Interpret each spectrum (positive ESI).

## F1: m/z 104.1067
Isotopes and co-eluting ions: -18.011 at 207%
104.107/100 [precursor]  79.958/7  60.081/23 [C3H10N+ (C2H4O lost)]  58.065/8 [C3H8N+ (C2H6O lost)]
The ion is C5H14NO+. Elutes at 6.0 min. Energy setting: 50.

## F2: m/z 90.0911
90.092/38 [precursor]  72.081/35 [C4H10N+ (H2O lost)]  44.049/100 [C2H6N+ (C2H6O lost)]
Likely formula C4H11NO ([M+H]+, ion C4H12NO+). Elutes at 6.0 min. Energy setting: 50.
Chance of each structure for C4H11NO [M+H]+: Dimethylethanolamine, CN(C)CCO, p=0.38; 2-(ethylamino)ethanol, CCNCCO, p=0.12; 3-(methylamino)propan-1-ol, CNCCCO, p=0.04; none of these, p=0.46

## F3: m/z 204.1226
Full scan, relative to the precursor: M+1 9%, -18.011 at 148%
204.122/11 [precursor]  145.049/8 [C6H9O4+ (C3H9N lost)]  85.028/100 [C4H5O2+ (C5H13NO2 lost)]  60.081/8 [C3H10N+ (C6H8O4 lost)]
The ion is C9H18NO4+. Elutes at 6.0 min. Energy setting: 50.

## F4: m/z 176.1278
176.128/28 [precursor]  141.840/6  118.086/100 [C5H12NO2+ (C3H6O lost)]  85.028/23 [C4H5O2+ (C4H13NO lost)]  76.087/6  60.081/11 [C3H10N+ (C5H8O3 lost)]  58.065/6 [C3H8N+ (C5H10O3 lost)]  56.904/5
The ion is C8H18NO3+. Elutes at 6.0 min. Energy setting: 50.
Chance of each structure for C8H18NO3 [M]+: C[N+](C)(C)CC(=O)OCCCO (in silico), p=0.13; CC(O)COC(=O)C[N+](C)(C)C (in silico), p=0.05; none of these, p=0.82

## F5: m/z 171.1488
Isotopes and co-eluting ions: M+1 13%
171.150/9 [precursor]  101.072/7  89.071/19 [C3H9N2O+ (C6H10 lost)]  84.044/100 [C4H6NO+ (C5H13N lost)]  72.044/19 [C3H6NO+ (C6H13N lost)]  60.044/11 [C2H6NO+ (C7H13N lost)]  55.054/9 [C4H7+ (C5H12N2O lost)]  46.065/24 [C2H8N+ (C7H11NO lost)]
Likely formula C9H18N2O ([M+H]+, ion C9H19N2O+). Elutes at 6.0 min. Energy setting: 50.

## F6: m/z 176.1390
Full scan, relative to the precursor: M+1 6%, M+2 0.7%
118.086/100 [C5H12NO2+ (C2H6N2 lost)]  106.139/5  85.028/9 [C4H5O2+ (C3H13N3 lost)]
The ion is C7H18N3O2+. Elutes at 6.1 min. Energy setting: 50.

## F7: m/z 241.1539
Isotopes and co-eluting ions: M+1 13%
241.154/100 [precursor]  196.096/6 [C10H14NO3+ (C2H7N lost)]  168.102/1 [C9H14NO2+ (C3H7NO lost)]  144.102/2 [C7H14NO2+ (C5H7NO lost)]  128.107/5 [C7H14NO+ (C5H7NO2 lost)]  98.096/2 [C6H12N+ (C6H9NO3 lost)]  84.081/14 [C5H10N+ (C7H11NO3 lost)]  70.065/3 [C4H8N+ (C8H13NO3 lost)]  58.065/31 [C3H8N+ (C9H13NO3 lost)]
The ion is C12H21N2O3+. Elutes at 6.1 min. Energy setting: 50.
Chance of each structure: N,N-dimethyl-prolyl-proline, C[N+]1(C)CCCC1C(=O)N1CCCC1C(=O)O as [M]+, p=0.30; CN(C)CCC=CC(=O)N1CCCC1C(=O)O as [M+H]+ (in silico), p=0.03; none of these, p=0.67

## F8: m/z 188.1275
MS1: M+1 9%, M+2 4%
188.128/100 [precursor]  170.117/4 [C9H16NO2+ (H2O lost)]  146.060/11  144.081/6  138.960/4  118.065/9 [C8H8N+ (CH10O3 lost)]  114.091/20 [C6H12NO+ (C3H6O2 lost)]  104.074/4  97.011/4  84.044/8 [C4H6NO+ (C5H12O2 lost)]  58.065/86 [C3H8N+ (C6H10O3 lost)]
Ion formula probably C9H18NO3+. Elutes at 6.1 min. Energy setting: 50.

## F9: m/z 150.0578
150.058/9 [precursor]  133.031/42 [C5H9O2S+ (NH3 lost)]  107.997/8  104.053/52 [C4H10NS+ (CH2O2 lost)]  102.055/16 [C4H8NO2+ (CH4S lost)]  87.027/13 [C4H7S+ (CH5NO2 lost)]  74.060/14 [C3H8NO+ (C2H4OS lost)]  74.024/9 [C2H4NO2+ (C3H8S lost)]  61.010/57 [C2H5S+ (C3H7NO2 lost)]  59.921/7  56.049/100 [C3H6N+ (C2H6O2S lost)]
[M+H]+ of Methionine (C5H11NO2S); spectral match. CSCCC(N)C(=O)O No standard was run, so an isomer is possible. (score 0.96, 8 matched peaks). Elutes at 6.1 min. Energy setting: 50.

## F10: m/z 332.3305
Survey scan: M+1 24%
332.331/67 [precursor]  240.268/27 [C16H34N+ (C7H8 lost)]  91.054/100 [C7H7+]  58.065/41 [C3H8N+]
Benzyl-dimethyl-tetradecylammonium, CCCCCCCCCCCCCC[N+](C)(C)Cc1ccccc1 or a close isomer (C23H42N, [M]+). Elutes at 6.1 min. Energy setting: 50.
Chance of each structure for C23H42N [M]+: Benzyl-dimethyl-tetradecylammonium, CCCCCCCCCCCCCC[N+](C)(C)Cc1ccccc1, p=0.97; none of these, p=0.03

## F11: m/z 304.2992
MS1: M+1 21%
304.300/48 [precursor]  212.237/23 [C14H30N+ (C7H8 lost)]  91.054/100 [C7H7+]  58.065/37 [C3H8N+]
Benzododecinium, CCCCCCCCCCCC[N+](C)(C)Cc1ccccc1 or a close isomer (C21H38N, [M]+). Elutes at 6.1 min. Energy setting: 50.
Chance of each structure for C21H38N [M]+: Benzododecinium, CCCCCCCCCCCC[N+](C)(C)Cc1ccccc1, p=0.97; none of these, p=0.03

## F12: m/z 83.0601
83.060/24 [precursor]  56.049/4  42.034/100 [C2H4N+ (C2H3N lost)]
The ion is C4H7N2+. Elutes at 6.1 min. Energy setting: 50.

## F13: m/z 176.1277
176.128/42 [precursor]  118.086/100 [C5H12NO2+ (C3H6O lost)]  85.029/6 [C4H5O2+ (C4H13NO lost)]  60.081/9 [C3H10N+ (C5H8O3 lost)]  59.073/7  58.065/13 [C3H8N+ (C5H10O3 lost)]  45.034/12 [C2H5O+ (C6H13NO2 lost)]
The ion is C8H18NO3+. Elutes at 6.1 min. Energy setting: 50.
Chance of each structure for C8H18NO3 [M]+: C[N+](C)(C)CC(=O)OCCCO (in silico), p=0.13; CC(O)COC(=O)C[N+](C)(C)C (in silico), p=0.05; none of these, p=0.82

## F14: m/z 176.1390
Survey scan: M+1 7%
118.086/100 [C5H12NO2+ (C2H6N2 lost)]  100.112/12 [C6H14N+ (CH4N2O2 lost)]  85.029/7 [C4H5O2+ (C3H13N3 lost)]  60.081/5 [C3H10N+ (C4H8N2O2 lost)]  59.073/7  58.065/20 [C3H8N+ (C4H10N2O2 lost)]  45.034/20 [C2H5O+ (C5H13N3O lost)]
Ion formula probably C7H18N3O2+. Elutes at 6.1 min. Energy setting: 50.

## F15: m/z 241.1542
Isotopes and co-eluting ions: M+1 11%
241.155/100 [precursor]  196.097/5 [C10H14NO3+ (C2H7N lost)]  168.102/1 [C9H14NO2+ (C3H7NO lost)]  144.102/1 [C7H14NO2+ (C5H7NO lost)]  128.107/4 [C7H14NO+ (C5H7NO2 lost)]  98.097/1 [C6H12N+ (C6H9NO3 lost)]  84.081/10 [C5H10N+ (C7H11NO3 lost)]  70.065/3 [C4H8N+ (C8H13NO3 lost)]  58.065/22 [C3H8N+ (C9H13NO3 lost)]
The ion is C12H21N2O3+. Elutes at 6.1 min. Energy setting: 50.

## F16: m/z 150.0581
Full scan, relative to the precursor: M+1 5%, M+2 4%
150.058/9 [precursor]  133.032/33 [C5H9O2S+ (NH3 lost)]  104.053/57 [C4H10NS+ (CH2O2 lost)]  102.055/16 [C4H8NO2+ (CH4S lost)]  87.026/11 [C4H7S+ (CH5NO2 lost)]  84.044/3 [C4H6NO+ (CH6OS lost)]  74.060/6 [C3H8NO+ (C2H4OS lost)]  74.024/7 [C2H4NO2+ (C3H8S lost)]  61.011/69 [C2H5S+ (C3H7NO2 lost)]  56.049/100 [C3H6N+ (C2H6O2S lost)]
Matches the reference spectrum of Methionine. Formula C5H11NO2S, ion [M+H]+, structure CSCCC(N)C(=O)O. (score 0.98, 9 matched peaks). Elutes at 6.2 min. Energy setting: 50.

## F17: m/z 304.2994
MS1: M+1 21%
304.300/51 [precursor]  212.237/28 [C14H30N+ (C7H8 lost)]  91.054/100 [C7H7+]  58.065/37 [C3H8N+]
Benzododecinium, CCCCCCCCCCCC[N+](C)(C)Cc1ccccc1 or a close isomer (C21H38N, [M]+). Likely class: Benzene and substituted derivatives. Elutes at 6.2 min. Energy setting: 50.
Chance of each structure for C21H38N [M]+: Benzododecinium, CCCCCCCCCCCC[N+](C)(C)Cc1ccccc1, p=0.97; none of these, p=0.03

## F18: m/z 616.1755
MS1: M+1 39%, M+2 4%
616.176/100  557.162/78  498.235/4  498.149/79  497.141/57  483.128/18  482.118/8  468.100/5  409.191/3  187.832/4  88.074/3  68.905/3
Unassigned. Elutes at 6.2 min. Energy setting: 50.

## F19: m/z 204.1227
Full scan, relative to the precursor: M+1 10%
204.124/20 [precursor]  182.999/13  145.049/14 [C6H9O4+ (C3H9N lost)]  104.142/11  85.028/100 [C4H5O2+ (C5H13NO2 lost)]  60.081/20 [C3H10N+ (C6H8O4 lost)]
The ion is C9H18NO4+. Elutes at 6.2 min. Energy setting: 50.

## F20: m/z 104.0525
61.011/100 [C2H5S+ (C2H5N lost)]  60.081/20 [C3H10N+ (CS lost)]  58.065/25 [C3H8N+ (CH2S lost)]  56.050/40 [C3H6N+ (CH4S lost)]
The ion is C4H10NS+. May be an in-source fragment. Elutes at 6.2 min. Energy setting: 50.

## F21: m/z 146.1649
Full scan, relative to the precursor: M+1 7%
146.165/10 [precursor]  129.139/9 [C7H17N2+ (NH3 lost)]  112.112/20  84.081/13  84.044/5  75.092/5 [C3H11N2+ (C4H9N lost)]  72.081/100 [C4H10N+ (piece *CCCCN)]  58.065/11 [C3H8N+ (C4H12N2 lost)]  45.978/4  44.067/4
spermidine, C7H19N3, [M+H]+, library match (level 2). SMILES NCCCCNCCCN. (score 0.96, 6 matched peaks). Elutes at 6.2 min. Energy setting: 50.

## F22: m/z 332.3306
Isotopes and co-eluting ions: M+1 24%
332.331/59 [precursor]  240.269/24 [C16H34N+ (C7H8 lost)]  91.054/100 [C7H7+]  58.065/39 [C3H8N+]
Benzyl-dimethyl-tetradecylammonium, CCCCCCCCCCCCCC[N+](C)(C)Cc1ccccc1 or a close isomer (C23H42N, [M]+). Elutes at 6.2 min. Energy setting: 50.
Chance of each structure for C23H42N [M]+: Benzyl-dimethyl-tetradecylammonium, CCCCCCCCCCCCCC[N+](C)(C)Cc1ccccc1, p=0.97; none of these, p=0.03

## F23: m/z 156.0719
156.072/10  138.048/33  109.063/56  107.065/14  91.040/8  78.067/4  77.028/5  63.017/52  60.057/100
No confident match or formula. Elutes at 6.2 min. Energy setting: 50.

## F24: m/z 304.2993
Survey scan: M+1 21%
304.300/55 [precursor]  212.237/25 [C14H30N+ (C7H8 lost)]  91.054/100 [C7H7+]  58.065/35 [C3H8N+]
The ion is C21H38N+. Elutes at 6.2 min. Energy setting: 50.

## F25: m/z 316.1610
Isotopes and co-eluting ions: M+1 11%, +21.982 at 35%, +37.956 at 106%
313.856/13  146.094/13  129.066/31 [C5H9N2O2+ (C7H13N3O3 lost)]  101.071/20 [C4H9N2O+]  84.044/100 [C4H6NO+]
Likely formula C12H21N5O5 ([M+H]+, ion C12H22N5O5+). Elutes at 6.2 min. Energy setting: 50.
Chance of each structure for C12H21N5O5 [M+H]+: N2-Acetyl-glutaminyl-glutamamide, CC(=O)NC(CCC(N)=O)C(=O)NC(CCC(N)=O)C(N)=O, p=0.17; NC(=O)CCC(N)C(=O)NC(CCC(N)=O)C(=O)NCC=O (in silico), p=0.03; none of these, p=0.80

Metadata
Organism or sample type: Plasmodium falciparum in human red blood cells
Mass spectrometer: Thermo Orbitrap Exploris 240
Run details: time: 8 h; material: red blood cells; health: infected; strain: PfD7-GFP; dose: 41 µM; chromatography: HILIC; Atlantis Premier BEH Z-HILIC (100 x 2.1mm, 1.7um)
Title: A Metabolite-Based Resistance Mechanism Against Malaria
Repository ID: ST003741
